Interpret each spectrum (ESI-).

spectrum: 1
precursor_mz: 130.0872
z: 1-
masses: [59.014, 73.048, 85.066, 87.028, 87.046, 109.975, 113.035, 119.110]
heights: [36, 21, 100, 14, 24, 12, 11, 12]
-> The ion is C6H12NO2-. It comes off at 946 s. Energy setting: 40.
Annotated peaks: 59.014 C2H3O2- (loss of C4H9N); 85.066 C5H9O- (loss of CH3NO); 87.046 C4H7O2- (loss of C2H5N)

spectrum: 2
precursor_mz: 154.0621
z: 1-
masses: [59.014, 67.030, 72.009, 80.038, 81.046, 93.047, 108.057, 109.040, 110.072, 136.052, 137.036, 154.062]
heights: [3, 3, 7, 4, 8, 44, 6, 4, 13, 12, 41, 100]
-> Putatively histidine (C6H9N3O2, [M-H]-): O=C(O)C(N)Cc1cnc[nH]1. Class: Carboxylic acids and derivatives. It comes off at 888 s. Energy setting: 40.
Annotated peaks: 67.030 C3H3N2- (loss of C3H5NO2); 72.009 C2H2NO2- (loss of C4H6N2); 80.038 C4H4N2-•; 81.046 C4H5N2- (*Cc1cnc[nH]1); 93.047 C5H5N2- (loss of CH3NO2); 108.057 C5H6N3- (loss of CH2O2); 109.040 C5H5N2O- (loss of CH3NO); 110.072 C5H8N3- (loss of CO2); 136.052 C6H6N3O- (loss of H2O); 137.036 C6H5N2O2- (loss of NH3); 154.062 precursor

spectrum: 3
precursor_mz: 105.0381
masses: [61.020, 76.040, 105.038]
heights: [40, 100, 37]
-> No annotation. It comes off at 954 s. Energy setting: 40.

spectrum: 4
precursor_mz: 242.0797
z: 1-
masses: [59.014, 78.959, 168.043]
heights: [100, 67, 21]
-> The ion is C7H17NO6P-. It comes off at 910 s. Energy setting: 40.
Annotated peaks: 59.014 C2H3O2- (loss of C5H14NO4P); 78.959 O3P- (loss of C7H17NO3); 168.043 C4H11NO4P- (loss of C3H6O2)

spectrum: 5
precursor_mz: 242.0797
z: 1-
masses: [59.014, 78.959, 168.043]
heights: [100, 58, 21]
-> The ion is C7H17NO6P-. It comes off at 898 s. Energy setting: 40.
Annotated peaks: 59.014 C2H3O2- (loss of C5H14NO4P); 78.959 O3P- (loss of C7H17NO3); 168.043 C4H11NO4P- (loss of C3H6O2)

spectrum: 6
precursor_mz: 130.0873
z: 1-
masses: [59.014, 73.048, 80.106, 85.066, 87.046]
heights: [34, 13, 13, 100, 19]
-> The ion is C6H12NO2-. It comes off at 996 s. Energy setting: 40.
Annotated peaks: 59.014 C2H3O2- (loss of C4H9N); 85.066 C5H9O- (loss of CH3NO); 87.046 C4H7O2- (loss of C2H5N)

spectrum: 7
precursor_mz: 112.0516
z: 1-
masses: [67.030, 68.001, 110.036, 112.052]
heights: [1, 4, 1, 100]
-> Ion C4H6N3O-, likely [M-H]- of C4H7N3O; structure open. It comes off at 933 s. Energy setting: 40.
Annotated peaks: 67.030 C3H3N2- (loss of CH3NO); 68.001 C2N2O-•; 112.052 precursor

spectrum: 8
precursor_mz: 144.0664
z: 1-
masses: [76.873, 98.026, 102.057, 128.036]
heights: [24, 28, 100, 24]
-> Ion C6H10NO3-, likely [M-H]- of C6H11NO3; structure open. Class: Carboxylic acids and derivatives. It comes off at 907 s. Energy setting: 40.
Annotated peaks: 102.057 C4H8NO2- (loss of C2H2O); 128.036 C5H6NO3- (loss of CH4)
Candidates for C6H11NO3 [M-H]-, with the chance of each: 4-acetamidobutanoate, CC(=O)NCCCC(=O)O: 0.34; 2-acetamidobutanoic acid, CCC(NC(C)=O)C(=O)O: 0.19; N-acetyl-2-methylalanine, CC(=O)NC(C)(C)C(=O)O: 0.04; none of these: 0.43

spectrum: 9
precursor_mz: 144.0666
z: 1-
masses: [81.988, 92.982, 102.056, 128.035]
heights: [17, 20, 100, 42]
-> Ion C6H10NO3-, likely [M-H]- of C6H11NO3; structure open. It comes off at 867 s. Energy setting: 40.
Annotated peaks: 102.056 C4H8NO2- (loss of C2H2O); 128.035 C5H6NO3- (loss of CH4)
Candidates for C6H11NO3 [M-H]-, with the chance of each: 4-acetamidobutanoate, CC(=O)NCCCC(=O)O: 0.37; 2-acetamidobutanoic acid, CCC(NC(C)=O)C(=O)O: 0.20; N-acetyl-2-methylalanine, CC(=O)NC(C)(C)C(=O)O: 0.05; none of these: 0.38

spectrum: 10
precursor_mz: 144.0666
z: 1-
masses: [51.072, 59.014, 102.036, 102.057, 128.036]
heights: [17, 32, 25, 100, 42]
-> Ion C6H10NO3-, likely [M-H]- of C6H11NO3; structure open. Class: Carboxylic acids and derivatives. It comes off at 880 s. Energy setting: 40.
Annotated peaks: 59.014 C2H3O2- (loss of C4H7NO); 102.057 C4H8NO2- (loss of C2H2O); 128.036 C5H6NO3- (loss of CH4)
Candidates for C6H11NO3 [M-H]-, with the chance of each: 2-acetamidobutanoic acid, CCC(NC(C)=O)C(=O)O: 0.42; 4-acetamidobutanoate, CC(=O)NCCCC(=O)O: 0.10; none of these: 0.48

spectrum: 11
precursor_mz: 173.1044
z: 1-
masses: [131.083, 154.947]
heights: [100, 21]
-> Arginine, NC(N)=NCCCC(N)C(=O)O; C6H14N4O2, [M-H]-. No standard was run. Class: Carboxylic acids and derivatives. It comes off at 1002 s. Energy setting: 40.
Annotated peaks: 131.083 C5H11N2O2- (loss of CH2N2)
Candidates for C6H14N4O2 [M-H]-, with the chance of each: Arginine, NC(N)=NCCCC(N)C(=O)O: 0.91; none of these: 0.09

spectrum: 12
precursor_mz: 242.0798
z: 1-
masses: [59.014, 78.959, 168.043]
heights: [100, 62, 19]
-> The ion is C7H17NO6P-. It comes off at 933 s. Energy setting: 40.
Annotated peaks: 59.014 C2H3O2- (loss of C5H14NO4P); 78.959 O3P- (loss of C7H17NO3); 168.043 C4H11NO4P- (loss of C3H6O2)

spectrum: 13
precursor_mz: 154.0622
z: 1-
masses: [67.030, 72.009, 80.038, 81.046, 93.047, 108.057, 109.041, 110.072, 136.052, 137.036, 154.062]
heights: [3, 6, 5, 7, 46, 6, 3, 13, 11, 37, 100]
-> Putatively histidine (C6H9N3O2, [M-H]-): NC(Cc1cnc[nH]1)C(=O)O. Class: Organic acids and derivatives / Carboxylic acids and derivatives. It comes off at 926 s. Energy setting: 40.
Annotated peaks: 67.030 C3H3N2- (loss of C3H5NO2); 72.009 C2H2NO2- (loss of C4H6N2); 80.038 C4H4N2-•; 81.046 C4H5N2- (*Cc1cnc[nH]1); 93.047 C5H5N2- (loss of CH3NO2); 108.057 C5H6N3- (loss of CH2O2); 109.041 C5H5N2O- (loss of CH3NO); 110.072 C5H8N3- (loss of CO2); 136.052 C6H6N3O- (loss of H2O); 137.036 C6H5N2O2- (loss of NH3); 154.062 precursor

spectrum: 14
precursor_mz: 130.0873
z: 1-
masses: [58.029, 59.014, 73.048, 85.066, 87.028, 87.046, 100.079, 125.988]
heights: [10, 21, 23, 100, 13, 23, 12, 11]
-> The ion is C6H12NO2-. It comes off at 935 s. Energy setting: 40.
Annotated peaks: 59.014 C2H3O2- (loss of C4H9N); 85.066 C5H9O- (loss of CH3NO); 87.046 C4H7O2- (loss of C2H5N)

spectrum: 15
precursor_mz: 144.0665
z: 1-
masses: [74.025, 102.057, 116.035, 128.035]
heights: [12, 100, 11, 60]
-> Ion C6H10NO3-, likely [M-H]- of C6H11NO3; structure open. Class: Carboxylic acids and derivatives. It comes off at 999 s. Energy setting: 40.
Annotated peaks: 74.025 C2H4NO2- (loss of C4H6O); 102.057 C4H8NO2- (loss of C2H2O); 116.035 C4H6NO3- (loss of C2H4); 128.035 C5H6NO3- (loss of CH4)
Candidates for C6H11NO3 [M-H]-, with the chance of each: 2-acetamidobutanoic acid, CCC(NC(C)=O)C(=O)O: 0.08; 2-amino-5-hydroxyhex-5-enoic acid, C=C(O)CCC(N)C(=O)O: 0.06; 4-acetamidobutanoate, CC(=O)NCCCC(=O)O: 0.03; none of these: 0.83

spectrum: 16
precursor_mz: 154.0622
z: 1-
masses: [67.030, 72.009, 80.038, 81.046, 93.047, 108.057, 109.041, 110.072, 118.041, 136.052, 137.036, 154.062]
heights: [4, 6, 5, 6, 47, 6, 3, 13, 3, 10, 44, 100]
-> [M-H]- of histidine (C6H9N3O2); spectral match. C(=O)(O)C(N)Cc1cnc[nH]1. Belongs to Organic acids and derivatives / Carboxylic acids and derivatives. It comes off at 877 s. Energy setting: 40.
Annotated peaks: 67.030 C3H3N2- (loss of C3H5NO2); 72.009 C2H2NO2- (loss of C4H6N2); 80.038 C4H4N2-•; 81.046 C4H5N2- (*Cc1cnc[nH]1); 93.047 C5H5N2- (loss of CH3NO2); 108.057 C5H6N3- (loss of CH2O2); 109.041 C5H5N2O- (loss of CH3NO); 110.072 C5H8N3- (loss of CO2); 118.041 C6H4N3- (loss of 2 H2O); 136.052 C6H6N3O- (loss of H2O); 137.036 C6H5N2O2- (loss of NH3); 154.062 precursor

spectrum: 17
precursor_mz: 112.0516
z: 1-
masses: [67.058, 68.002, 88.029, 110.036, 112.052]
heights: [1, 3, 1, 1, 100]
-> Ion C4H6N3O-, likely [M-H]- of C4H7N3O; structure open. It comes off at 944 s. Energy setting: 40.
Annotated peaks: 68.002 C2N2O-•; 112.052 precursor

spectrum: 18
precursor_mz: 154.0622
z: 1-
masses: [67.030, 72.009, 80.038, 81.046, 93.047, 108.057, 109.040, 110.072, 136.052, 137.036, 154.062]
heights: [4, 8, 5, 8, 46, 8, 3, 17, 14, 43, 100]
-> C6H9N3O2, seen as [M-H]-. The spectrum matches histidine, NC(Cc1cnc[nH]1)C(=O)O (MSI level 2). (Carboxylic acids and derivatives). It comes off at 912 s. Energy setting: 40.
Annotated peaks: 67.030 C3H3N2- (loss of C3H5NO2); 72.009 C2H2NO2- (loss of C4H6N2); 80.038 C4H4N2-•; 81.046 C4H5N2- (*Cc1cnc[nH]1); 93.047 C5H5N2- (loss of CH3NO2); 108.057 C5H6N3- (loss of CH2O2); 109.040 C5H5N2O- (loss of CH3NO); 110.072 C5H8N3- (loss of CO2); 136.052 C6H6N3O- (loss of H2O); 137.036 C6H5N2O2- (loss of NH3); 154.062 precursor

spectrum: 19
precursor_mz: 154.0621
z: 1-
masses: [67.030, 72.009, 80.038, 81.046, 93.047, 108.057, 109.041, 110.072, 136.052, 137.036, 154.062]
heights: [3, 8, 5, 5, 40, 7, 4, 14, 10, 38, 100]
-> histidine, C6H9N3O2, [M-H]-, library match (level 2). SMILES NC(Cc1cnc[nH]1)C(=O)O. Class: Organic acids and derivatives > Carboxylic acids and derivatives. It comes off at 900 s. Energy setting: 40.
Annotated peaks: 67.030 C3H3N2- (loss of C3H5NO2); 72.009 C2H2NO2- (loss of C4H6N2); 80.038 C4H4N2-•; 81.046 C4H5N2- (*Cc1cnc[nH]1); 93.047 C5H5N2- (loss of CH3NO2); 108.057 C5H6N3- (loss of CH2O2); 109.041 C5H5N2O- (loss of CH3NO); 110.072 C5H8N3- (loss of CO2); 136.052 C6H6N3O- (loss of H2O); 137.036 C6H5N2O2- (loss of NH3); 154.062 precursor

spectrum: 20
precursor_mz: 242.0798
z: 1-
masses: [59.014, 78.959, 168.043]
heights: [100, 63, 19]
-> The ion is C7H17NO6P-. It comes off at 875 s. Energy setting: 40.
Annotated peaks: 59.014 C2H3O2- (loss of C5H14NO4P); 78.959 O3P- (loss of C7H17NO3); 168.043 C4H11NO4P- (loss of C3H6O2)

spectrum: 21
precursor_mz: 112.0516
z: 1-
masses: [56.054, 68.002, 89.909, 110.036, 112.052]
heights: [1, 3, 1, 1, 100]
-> Ion C4H6N3O-, likely [M-H]- of C4H7N3O; structure open. It comes off at 956 s. Energy setting: 40.
Annotated peaks: 68.002 C2N2O-•; 112.052 precursor

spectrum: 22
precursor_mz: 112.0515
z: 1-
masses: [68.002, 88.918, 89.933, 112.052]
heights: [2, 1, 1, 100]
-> Ion C4H6N3O-, likely [M-H]- of C4H7N3O; structure open. It comes off at 968 s. Energy setting: 40.
Annotated peaks: 68.002 C2N2O-•; 112.052 precursor

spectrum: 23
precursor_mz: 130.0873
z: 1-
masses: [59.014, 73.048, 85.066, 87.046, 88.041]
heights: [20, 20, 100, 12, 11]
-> The ion is C6H12NO2-. It comes off at 958 s. Energy setting: 40.
Annotated peaks: 59.014 C2H3O2- (loss of C4H9N); 85.066 C5H9O- (loss of CH3NO); 87.046 C4H7O2- (loss of C2H5N); 88.041 C3H6NO2- (loss of C3H6)

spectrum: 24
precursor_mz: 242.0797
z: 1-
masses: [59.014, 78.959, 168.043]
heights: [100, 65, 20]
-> The ion is C7H17NO6P-. It comes off at 921 s. Energy setting: 40.
Annotated peaks: 59.014 C2H3O2- (loss of C5H14NO4P); 78.959 O3P- (loss of C7H17NO3); 168.043 C4H11NO4P- (loss of C3H6O2)

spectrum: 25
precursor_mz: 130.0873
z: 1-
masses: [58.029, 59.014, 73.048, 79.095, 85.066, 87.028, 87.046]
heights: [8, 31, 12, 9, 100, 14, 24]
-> The ion is C6H12NO2-. It comes off at 969 s. Energy setting: 40.
Annotated peaks: 59.014 C2H3O2- (loss of C4H9N); 85.066 C5H9O- (loss of CH3NO); 87.046 C4H7O2- (loss of C2H5N)

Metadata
Species: Mus musculus
Mass spectrometer: Thermo Q Exactive Orbitrap
Material: embryonic stem cell derived eye organoids
Genotype: wild type
Extract: 80% methanol
Treatment: none (no isotopic labeling)
Strain: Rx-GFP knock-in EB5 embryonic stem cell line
This injection: chromatography: HILIC; XBridge BEH Amide (100 x 3.0mm, 3.5um)
Project: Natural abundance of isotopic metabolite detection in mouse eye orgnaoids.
